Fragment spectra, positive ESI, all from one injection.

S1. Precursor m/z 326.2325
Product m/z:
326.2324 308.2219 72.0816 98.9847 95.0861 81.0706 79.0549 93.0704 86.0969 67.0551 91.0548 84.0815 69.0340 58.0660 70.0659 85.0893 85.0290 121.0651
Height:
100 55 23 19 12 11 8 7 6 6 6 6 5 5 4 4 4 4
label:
[C18H32NO4+ precursor] [C18H30NO3+ loss of H2O] [C4H10N+] - [C7H11+] [C6H9+] [C6H7+] [C7H9+] [C5H12N+] [C5H7+] [C7H7+] [C5H10N+] [C4H5O+] [C3H8N+] [C4H8N+] - [C4H5O2+] [C8H9O+]
-> Composition C18H32NO4+; not identified further. (p = 1.00). Energy setting: 27.5.

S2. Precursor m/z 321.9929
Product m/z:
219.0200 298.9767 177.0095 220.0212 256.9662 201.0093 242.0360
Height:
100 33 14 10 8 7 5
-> Not annotated. Energy setting: 27.5.

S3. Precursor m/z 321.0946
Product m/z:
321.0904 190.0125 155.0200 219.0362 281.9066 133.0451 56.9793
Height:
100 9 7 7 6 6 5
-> Unknown. Energy setting: 27.5.

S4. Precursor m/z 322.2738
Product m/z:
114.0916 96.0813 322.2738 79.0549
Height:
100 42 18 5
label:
[C6H12NO+] [C6H10N+] [C20H36NO2+ precursor] [C6H7+]
-> Composition C20H36NO2+; not identified further. (p = 1.00). Energy setting: 27.5.

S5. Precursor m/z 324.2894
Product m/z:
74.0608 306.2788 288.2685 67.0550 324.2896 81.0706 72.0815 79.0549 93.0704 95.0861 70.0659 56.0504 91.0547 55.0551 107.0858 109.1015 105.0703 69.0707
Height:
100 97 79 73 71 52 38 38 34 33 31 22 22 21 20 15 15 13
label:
[C3H8NO+] [C20H36NO+ loss of H2O] [C20H34N+ loss of 2 H2O] [C5H7+] [C20H38NO2+ precursor] [C6H9+] [C4H10N+] [C6H7+] [C7H9+] [C7H11+] [C4H8N+] [C3H6N+] [C7H7+] [C4H7+] [C8H11+] [C8H13+] [C8H9+] [C5H9+]
-> Likely formula C20H37NO2 ([M+H]+, ion C20H38NO2+). (p = 0.92). Energy setting: 27.5.

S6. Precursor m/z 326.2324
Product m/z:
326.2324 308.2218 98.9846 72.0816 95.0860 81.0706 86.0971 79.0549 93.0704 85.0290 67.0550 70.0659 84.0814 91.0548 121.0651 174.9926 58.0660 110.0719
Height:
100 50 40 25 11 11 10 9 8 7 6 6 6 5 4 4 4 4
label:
[C18H32NO4+ precursor] [C18H30NO3+ loss of H2O] - [C4H10N+] [C7H11+] [C6H9+] [C5H12N+] [C6H7+] [C7H9+] [C4H5O2+] [C5H7+] [C4H8N+] [C5H10N+] [C7H7+] [C8H9O+] - [C3H8N+] -
-> Composition C18H32NO4+; not identified further. (p = 1.00). Energy setting: 27.5.

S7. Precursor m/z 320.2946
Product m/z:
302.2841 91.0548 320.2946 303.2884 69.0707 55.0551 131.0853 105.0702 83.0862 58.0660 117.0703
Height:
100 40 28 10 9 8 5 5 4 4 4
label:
[C21H36N+ loss of H2O] [C7H7+] [C21H38NO+ precursor] - [C5H9+] [C4H7+] [C10H11+] [C8H9+] [C6H11+] [C3H8N+] [C9H9+]
-> Likely formula C21H37NO ([M+H]+, ion C21H38NO+). (p = 1.00). Energy setting: 27.5.

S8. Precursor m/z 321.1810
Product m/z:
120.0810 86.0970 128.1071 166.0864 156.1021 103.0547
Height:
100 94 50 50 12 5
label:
[C8H10N+] [C5H12N+] [C7H14NO+] [C9H12NO2+] [C8H14NO2+] [C8H7+]
-> Likely formula C17H24N2O4 ([M+H]+, ion C17H25N2O4+). (p = 0.99). Energy setting: 27.5.
Chance of each structure for C17H24N2O4 [M+H]+: CC(=O)NC(CC(C)C)C(=O)NC(Cc1ccccc1)C(=O)O: 20%; CCC(C)C(NC(C)=O)C(=O)NC(Cc1ccccc1)C(=O)O (in silico): 16%; something else: 64%

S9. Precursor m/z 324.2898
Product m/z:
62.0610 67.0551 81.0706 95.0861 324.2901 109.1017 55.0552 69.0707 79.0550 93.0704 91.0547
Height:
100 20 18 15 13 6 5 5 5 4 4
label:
[C2H8NO+] [C5H7+] [C6H9+] [C7H11+] [C20H38NO2+ precursor] [C8H13+] [C4H7+] [C5H9+] [C6H7+] [C7H9+] [C7H7+]
-> Lipid NAE 18:2 (C20H37NO2, [M+H]+); chains and positions are not fixed. (p = 0.99). Energy setting: 27.5.

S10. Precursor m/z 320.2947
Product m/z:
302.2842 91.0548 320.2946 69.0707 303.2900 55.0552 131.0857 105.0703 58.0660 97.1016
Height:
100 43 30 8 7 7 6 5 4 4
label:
[C21H36N+ loss of H2O] [C7H7+] [C21H38NO+ precursor] [C5H9+] - [C4H7+] [C10H11+] [C8H9+] [C3H8N+] [C7H13+]
-> Likely formula C21H37NO ([M+H]+, ion C21H38NO+). (p = 1.00). Energy setting: 27.5.

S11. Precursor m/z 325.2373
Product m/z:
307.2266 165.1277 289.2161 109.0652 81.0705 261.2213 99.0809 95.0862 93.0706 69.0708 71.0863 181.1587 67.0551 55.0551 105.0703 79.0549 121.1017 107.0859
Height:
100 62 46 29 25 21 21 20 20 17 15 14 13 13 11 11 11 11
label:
[C19H31O3+ loss of H2O] [C11H17O+] [C19H29O2+ loss of 2 H2O] [C7H9O+] [C6H9+] [C18H29O+ loss of CH2O2 + H2O] [C6H11O+] [C7H11+] [C7H9+] [C5H9+] [C5H11+] [C12H21O+] [C5H7+] [C4H7+] [C8H9+] [C6H7+] [C9H13+] [C8H11+]
-> Likely formula C19H32O4 ([M+H]+, ion C19H33O4+). (p = 0.93). Energy setting: 27.5.

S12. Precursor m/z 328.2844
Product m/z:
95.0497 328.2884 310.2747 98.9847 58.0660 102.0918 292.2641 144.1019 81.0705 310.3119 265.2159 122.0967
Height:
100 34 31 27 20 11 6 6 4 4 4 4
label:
[C6H7O+] [C19H38NO3+ precursor] [C19H36NO2+ loss of H2O] - [C3H8N+] [C5H12NO+] [C19H34NO+ loss of 2 H2O] [C7H14NO2+] [C6H9+] - [C17H29O2+ loss of C2H9NO] [C8H12N+]
-> Composition C19H38NO3+; not identified further. (p = 0.96). Energy setting: 27.5.

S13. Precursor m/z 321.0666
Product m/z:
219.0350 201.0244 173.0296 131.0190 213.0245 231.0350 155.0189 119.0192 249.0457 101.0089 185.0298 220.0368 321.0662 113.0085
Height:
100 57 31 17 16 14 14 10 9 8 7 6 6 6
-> No confident match or formula. Energy setting: 27.5.

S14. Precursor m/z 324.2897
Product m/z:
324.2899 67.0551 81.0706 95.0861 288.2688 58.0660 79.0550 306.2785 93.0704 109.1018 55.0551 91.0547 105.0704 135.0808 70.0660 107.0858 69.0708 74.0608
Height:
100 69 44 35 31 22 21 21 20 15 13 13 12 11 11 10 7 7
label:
[C20H38NO2+ precursor] [C5H7+] [C6H9+] [C7H11+] [C20H34N+ loss of 2 H2O] [C3H8N+] [C6H7+] - [C7H9+] [C8H13+] [C4H7+] [C7H7+] [C8H9+] [C9H11O+] [C4H8N+] [C8H11+] [C5H9+] [C3H8NO+]
-> Likely formula C20H37NO2 ([M+H]+, ion C20H38NO2+). (p = 0.90). Energy setting: 27.5.

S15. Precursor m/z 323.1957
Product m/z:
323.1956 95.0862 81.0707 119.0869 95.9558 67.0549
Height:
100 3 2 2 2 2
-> Not annotated. Energy setting: 27.5.

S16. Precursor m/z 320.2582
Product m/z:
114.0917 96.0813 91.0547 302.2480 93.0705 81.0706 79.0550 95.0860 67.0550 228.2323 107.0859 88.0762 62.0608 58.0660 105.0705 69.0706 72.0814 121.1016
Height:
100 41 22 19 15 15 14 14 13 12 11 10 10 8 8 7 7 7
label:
[C6H12NO+] [C6H10N+] [C7H7+] [C20H32NO+ loss of H2O] [C7H9+] [C6H9+] [C6H7+] [C7H11+] [C5H7+] [C14H30NO+ loss of C6H4O] [C8H11+] [C4H10NO+] [C2H8NO+] [C3H8N+] [C8H9+] [C5H9+] [C4H10N+] [C9H13+]
-> Composition C20H34NO2+; not identified further. (p = 0.99). Energy setting: 27.5.

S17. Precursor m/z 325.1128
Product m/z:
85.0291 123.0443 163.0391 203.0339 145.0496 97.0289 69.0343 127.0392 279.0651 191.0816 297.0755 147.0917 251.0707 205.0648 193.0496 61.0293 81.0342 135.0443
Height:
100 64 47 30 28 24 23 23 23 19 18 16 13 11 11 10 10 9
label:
[C4H5O2+] [C7H7O2+] [C9H7O3+] - [C6H9O4+] [C5H5O2+] [C4H5O+] [C6H7O3+] - - - - - - [C10H9O4+] [C2H5O2+] [C5H5O+] [C8H7O2+]
-> Composition C12H21O10+; not identified further. (p = 0.99). Energy setting: 27.5.

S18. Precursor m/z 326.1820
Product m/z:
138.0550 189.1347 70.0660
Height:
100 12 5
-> No confident match or formula. Energy setting: 27.5.

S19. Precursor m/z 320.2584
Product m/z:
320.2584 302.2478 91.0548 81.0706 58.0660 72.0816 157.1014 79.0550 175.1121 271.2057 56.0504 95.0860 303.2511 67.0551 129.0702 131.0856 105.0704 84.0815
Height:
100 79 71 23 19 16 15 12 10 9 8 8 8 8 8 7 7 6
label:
[C20H34NO2+ precursor] [C20H32NO+ loss of H2O] [C7H7+] [C6H9+] [C3H8N+] [C4H10N+] [C12H13+] [C6H7+] [C12H15O+] [C19H27O+ loss of CH7NO] [C3H6N+] [C7H11+] - [C5H7+] [C10H9+] [C10H11+] [C8H9+] [C5H10N+]
-> Likely formula C20H33NO2 ([M+H]+, ion C20H34NO2+). (p = 0.92). Energy setting: 27.5.

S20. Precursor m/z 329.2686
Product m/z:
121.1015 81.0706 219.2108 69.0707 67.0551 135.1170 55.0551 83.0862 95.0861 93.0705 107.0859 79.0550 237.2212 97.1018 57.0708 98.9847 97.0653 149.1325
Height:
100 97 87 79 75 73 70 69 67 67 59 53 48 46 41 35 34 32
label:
[C9H13+] [C6H9+] [C16H27+] [C5H9+] [C5H7+] [C10H15+] [C4H7+] [C6H11+] [C7H11+] [C7H9+] [C8H11+] [C6H7+] [C16H29O+ loss of C3H8O3] [C7H13+] [C4H9+] - [C6H9O+] [C11H17+]
-> Lipid MG 16:1 (C19H36O4, [M+H]+); chains and positions are not fixed. (p = 0.97). Energy setting: 27.5.
